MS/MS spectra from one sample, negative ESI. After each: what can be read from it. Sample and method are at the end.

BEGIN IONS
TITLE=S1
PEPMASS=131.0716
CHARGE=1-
57.0345 2
69.0347 13 C4H5O-
71.0139 4
73.0295 6 C3H5O2-
85.0296 6 C4H5O2-
85.0660 100 C5H9O-
86.0693 3
87.0451 4
113.0611 3
131.0715 37 C6H11O3- precursor
END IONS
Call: The ion is C6H11O3-. Likely class: Fatty Acyls. Confidence 1.00. Energy setting: 27.5.

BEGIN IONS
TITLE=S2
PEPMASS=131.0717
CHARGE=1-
57.0345 5 C3H5O-
59.0139 100 C2H3O2-
68.9981 3
69.0346 2
71.0138 10 C3H3O2-
73.0295 19 C3H5O2-
85.0296 16 C4H5O2-
85.0659 3
87.0452 10 C4H7O2-
88.0406 3
131.0714 6 C6H11O3- precursor
END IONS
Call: The ion is C6H11O3-. Confidence 1.00. Energy setting: 27.5.

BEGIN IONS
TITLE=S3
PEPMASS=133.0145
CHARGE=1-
71.0139 83 C3H3O2-
72.0172 3
72.9932 20 C2HO3-
87.0087 5 C3H3O3-
89.0246 8 C3H5O3-
115.0039 100 C4H3O4-
116.0072 4
133.0145 21 C4H5O5- precursor
END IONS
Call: The ion is C4H5O5-. Likely class: Hydroxy acids and derivatives. Confidence 1.00. Energy setting: 27.5.

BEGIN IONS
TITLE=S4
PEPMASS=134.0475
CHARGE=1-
65.0146 1 C3HN2-
92.0255 11 C4H2N3-
107.0365 39 C4H3N4-
108.0401 1
134.0474 100 C5H4N5- precursor
END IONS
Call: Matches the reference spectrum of Adenine. Formula C5H5N5, ion [M-H]-, structure Nc1nc[nH]c2ncnc1-2. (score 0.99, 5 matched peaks). Energy setting: 27.5.

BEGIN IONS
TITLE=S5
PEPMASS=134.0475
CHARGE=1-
65.0144 1
68.0252 1
71.0139 1
72.0173 2
75.0088 2
85.0299 1
87.0088 1
92.0256 10 C4H2N3-
107.0366 40 C4H3N4-
108.0333 1
116.0072 3
134.0474 100 C5H4N5- precursor
END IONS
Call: The ion is C5H4N5-. Confidence 1.00. Energy setting: 27.5.

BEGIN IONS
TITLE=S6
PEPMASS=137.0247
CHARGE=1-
93.0347 100 C6H5O-
94.0381 5
137.0246 13 C7H5O3- precursor
END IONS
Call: C7H5O3-; most likely C7H6O3 as [M-H]-. No structure assigned. Confidence 0.99. Energy setting: 27.5.
Possible structures for C7H6O3 [M-H]- (probability): Salicylic acid, O=C(O)c1ccccc1O, p=0.43 | 4-oxocyclohexa-2,5-diene-1-carboxylic acid, O=C1C=CC(C(=O)O)C=C1, p=0.12 | O=C(O)C1=CC(=CO)C=C1, p=0.08 | 3-hydroxybenzoic acid, O=C(O)c1cccc(O)c1, p=0.07 | other, p=0.30

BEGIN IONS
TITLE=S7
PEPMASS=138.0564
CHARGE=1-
55.0189 2
66.0350 3 C4H4N-
67.0188 3
83.0140 3
94.0303 2
94.0381 5
108.0219 11 C6H4O2-•
111.0090 13
122.0250 2
123.0329 75 C6H5NO2-•
124.0165 2
124.0361 4
138.0563 100 C7H8NO2- precursor
END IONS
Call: The ion is C7H8NO2-. Confidence 1.00. Energy setting: 27.5.

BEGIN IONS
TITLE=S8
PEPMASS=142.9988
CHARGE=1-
53.0032 32 C3HO-
59.0137 11 C2H3O2-
68.9982 7 C3HO2-
71.0139 43 C3H3O2-
80.9982 8 C4HO2-
87.0089 11 C3H3O3-
93.0514 5
96.9932 32 C4HO3-
112.9880 46 C4HO4-
115.0033 6 C4H3O4-
121.8436 4
124.9882 68
140.9833 11
142.9988 100 C5H3O5- precursor
END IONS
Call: The ion is C5H3O5-. Confidence 1.00. Energy setting: 27.5.

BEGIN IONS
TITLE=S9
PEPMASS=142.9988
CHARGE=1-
53.0032 23 C3HO-
58.0295 6
59.0139 6 C2H3O2-
68.9984 4 C3HO2-
69.9122 17
71.0139 41 C3H3O2-
80.9984 7 C4HO2-
85.8718 4
87.0088 9 C3H3O3-
96.9932 26 C4HO3-
102.0564 6
112.9884 32 C4HO4-
115.0039 5 C4H3O4-
124.0347 3
124.9882 61
140.9833 13
142.9988 100 C5H3O5- precursor
END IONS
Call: The ion is C5H3O5-. Confidence 1.00. Energy setting: 27.5.

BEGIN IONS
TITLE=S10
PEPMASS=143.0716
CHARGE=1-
55.0188 4 C3H3O-
57.0345 6 C3H5O-
69.0346 7 C4H5O-
71.0138 17 C3H3O2-
71.0505 17 C4H7O-
81.0346 10 C5H5O-
82.9601 4
83.0138 4
83.0502 24 C5H7O-
85.0296 13 C4H5O2-
87.0452 5 C4H7O2-
92.9622 3
94.0167 3
97.0295 7 C5H5O2-
97.0660 30 C6H9O-
99.0092 4
99.0455 9 C5H7O2-
99.0817 100 C6H11O-
100.0847 5
107.8632 4
124.9881 4
125.0248 8
125.0610 18 C7H9O2-
143.0718 23 C7H11O3- precursor
END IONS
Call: The ion is C7H11O3-. Confidence 1.00. Energy setting: 27.5.

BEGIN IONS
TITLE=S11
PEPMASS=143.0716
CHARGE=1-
57.0345 8 C3H5O-
59.0139 27 C2H3O2-
71.0140 7 C3H3O2-
73.0295 10 C3H5O2-
81.0711 79 C6H9-
85.0657 8 C5H9O-
87.9261 6
97.0659 20 C6H9O-
99.0816 88 C6H11O-
101.0609 7 C5H9O2-
113.0611 7 C6H9O2-
115.0766 100 C6H11O2-
116.0798 7
125.0602 7 C7H9O2-
143.0711 24 C7H11O3- precursor
END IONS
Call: The ion is C7H11O3-. Confidence 1.00. Energy setting: 27.5.

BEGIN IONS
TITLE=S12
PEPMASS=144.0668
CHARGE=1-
58.0298 100 C2H4NO-
73.0296 4 C3H5O2-
102.0562 68 C4H8NO2-
144.0667 10 C6H10NO3- precursor
END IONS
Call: C6H10NO3-; most likely C6H11NO3 as [M-H]-. No structure assigned. Likely class: Carboxylic acids and derivatives. Confidence 1.00. Energy setting: 27.5.
Possible structures for C6H11NO3 [M-H]- (probability): 3-acetamido-2-methylpropanoic acid, CC(=O)NCC(C)C(=O)O (in silico), p=0.15 | other, p=0.85

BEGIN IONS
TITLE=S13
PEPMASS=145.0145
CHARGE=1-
57.0345 24 C3H5O-
59.0138 26 C2H3O2-
71.0139 100 C3H3O2-
72.9930 15 C2HO3-
73.0295 26 C3H5O2-
83.0140 27 C4H3O2-
87.0088 59 C3H3O3-
101.0243 64 C4H5O3-
102.0561 24
112.9886 11 C4HO4-
115.0043 49 C4H3O4-
127.0041 23 C5H3O4-
127.0513 25
128.0350 16
145.0143 36 C5H5O5- precursor
END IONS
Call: C5H5O5-; most likely C5H6O5 as [M-H]-. No structure assigned. Confidence 0.99. Energy setting: 27.5.
Possible structures for C5H6O5 [M-H]- (probability): 3-hydroxy-3-(hydroxymethyl)oxolane-2,5-dione, O=C1CC(O)(CO)C(=O)O1, p=0.08 | 3,4-dihydroxy-5-oxooxolane-2-carbaldehyde, O=CC1OC(=O)C(O)C1O, p=0.07 | 2,5-dihydroxy-3,4-dioxopentanal, O=CC(O)C(=O)C(=O)CO, p=0.06 | other, p=0.79

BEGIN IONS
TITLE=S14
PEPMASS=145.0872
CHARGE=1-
57.0345 10 C3H5O-
71.0503 19 C4H7O-
83.0503 7 C5H7O-
99.0816 100 C6H11O-
100.0853 4
117.0346 17
127.0768 6 C7H11O2-
145.0872 39 C7H13O3- precursor
END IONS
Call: The ion is C7H13O3-. Confidence 1.00. Energy setting: 27.5.

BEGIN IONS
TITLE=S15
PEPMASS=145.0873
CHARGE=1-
83.0505 2
97.0659 2
99.0817 100 C6H11O-
100.0850 4
145.0873 34 C7H13O3- precursor
END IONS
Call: The ion is C7H13O3-. Confidence 1.00. Energy setting: 27.5.

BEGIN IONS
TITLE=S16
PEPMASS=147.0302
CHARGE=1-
55.0187 6 C3H3O-
57.0346 27 C3H5O-
59.0138 16 C2H3O2-
71.0139 5 C3H3O2-
75.0088 2
84.0217 3
85.0296 100 C4H5O2-
87.0088 2
103.0594 3
129.0384 3
END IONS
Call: C5H7O5-; most likely C5H8O5 as [M-H]-. No structure assigned. Confidence 0.95. Energy setting: 27.5.
Possible structures for C5H8O5 [M-H]- (probability): 3,4-dihydroxy-5-oxopentanoic acid, O=CC(O)C(O)CC(=O)O, p=0.37 | Ribono-1,4-lactone, O=C1OC(CO)C(O)C1O, p=0.04 | 2,3,4-trihydroxypent-4-enoic acid, C=C(O)C(O)C(O)C(=O)O, p=0.04 | other, p=0.55

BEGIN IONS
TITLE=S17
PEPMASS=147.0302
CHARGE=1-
55.0187 6 C3H3O-
57.0346 27 C3H5O-
59.0138 16 C2H3O2-
71.0139 5 C3H3O2-
75.0088 2
84.0217 3
85.0296 100 C4H5O2-
87.0088 2
103.0594 3
129.0384 3
END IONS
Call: C5H7O5-; most likely C5H8O5 as [M-H]-. No structure assigned. Confidence 0.95. Energy setting: 27.5.
Possible structures for C5H8O5 [M-H]- (probability): 3,4-dihydroxy-5-oxopentanoic acid, O=CC(O)C(O)CC(=O)O, p=0.37 | Ribono-1,4-lactone, O=C1OC(CO)C(O)C1O, p=0.04 | 2,3,4-trihydroxypent-4-enoic acid, C=C(O)C(O)C(O)C(=O)O, p=0.04 | other, p=0.55

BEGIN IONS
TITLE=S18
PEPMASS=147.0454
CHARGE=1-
101.0396 11 C8H5-
103.0558 43 C8H7-
119.0509 18 C8H7O-
147.0455 100 C9H7O2- precursor
END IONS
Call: The ion is C9H7O2-. Confidence 1.00. Energy setting: 27.5.

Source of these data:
Species named by the depositors: Rhynchosia volubilis
MS platform: Q Exactive
Study: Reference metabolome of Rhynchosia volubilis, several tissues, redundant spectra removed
